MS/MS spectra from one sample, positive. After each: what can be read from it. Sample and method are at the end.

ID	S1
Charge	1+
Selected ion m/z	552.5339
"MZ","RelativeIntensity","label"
"264.2697","1.00","C18H34N+"
"534.5239","0.50","C35H68NO2+ (loss of H2O)"
"282.2798","0.18","C18H36NO+"
"552.5338","0.12","C35H70NO3+ precursor"
"252.2717","0.08",""
"516.5154","0.05","C35H66NO+ (loss of 2 H2O)"
"270.2820","0.03",""
"504.5209","0.02",""
Call: ceramide; Cer 18:1;O2/17:0; C35H69NO3; [M+H]+. tR 434 s.

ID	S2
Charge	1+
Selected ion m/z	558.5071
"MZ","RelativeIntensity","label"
"523.4706","1.00","C33H63O4+ (loss of H2O + NH3)"
"313.2734","0.73","C19H37O3+"
"285.2416","0.56","C17H33O3+"
"341.3051","0.09","C21H41O3+"
"558.5043","0.07","C33H68NO5+ precursor"
"257.2112","0.04",""
"541.4791","0.04",""
Call: DG 14:0_16:0, C33H64O5, [M+NH4]+; diacylglycerol by its class-specific fragments. tR 442 s.

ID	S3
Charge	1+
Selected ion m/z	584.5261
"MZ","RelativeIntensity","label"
"549.4860","1.00","C35H65O4+ (loss of H2O + NH3)"
"313.2735","0.85","C19H37O3+"
"339.2891","0.83","C21H39O3+"
"311.2577","0.75","C19H35O3+"
"285.2422","0.59","C17H33O3+"
"584.5252","0.09","C35H70NO5+ precursor"
"265.2547","0.03",""
"211.2043","0.02",""
"567.5016","0.02",""
Call: [M+NH4]+ of DG 32:1, C35H66O5 (rule-based lipid annotation). tR 447 s.

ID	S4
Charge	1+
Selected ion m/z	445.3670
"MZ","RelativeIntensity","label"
"445.3677","1.00","C29H49O3+ precursor"
"417.3737","0.17","C28H49O2+ (loss of CO)"
"307.2994","0.12","C21H39O+"
"427.3561","0.11","C29H47O2+ (loss of H2O)"
"385.3468","0.08","C27H45O+ (loss of C2H4O2)"
"399.3624","0.08","C28H47O+ (loss of CH2O2)"
"289.2913","0.07",""
"403.3555","0.06","C27H47O2+ (loss of C2H2O)"
"305.2482","0.03","C20H33O2+"
"428.3036","0.03",""
"316.1865","0.02",""
"333.2444","0.02","C21H33O3+"
"428.3782","0.02",""
"319.2317","0.02",""
"409.3515","0.02",""
"347.2535","0.02",""
"389.3008","0.02",""
"193.0834","0.02",""
"291.1970","0.01","C18H27O3+"
"305.2109","0.01","C19H29O3+"
"231.1376","0.01","C15H19O2+"
"249.1500","0.01","C15H21O3+"
"341.0128","0.01",""
"375.2878","0.01",""
"370.3557","0.01",""
"263.1975","0.01",""
"277.2166","0.01","C18H29O2+"
"221.1195","0.01",""
Call: The ion is C29H49O3+. tR 678 s.

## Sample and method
Study design: Lipidomics of plasma, kidney, sciatic nerve and retina from control (db/m) and diabetic (db/db) mice. The study compares diabetic with control animals within each tissue to look at microvascular complications.
Sample: run type: pooled QC
Title: Metabolomics Workbench ST000672 - GNPS - Diabetic Microvascular Plasma/Tissue Comparison (part II)
Repository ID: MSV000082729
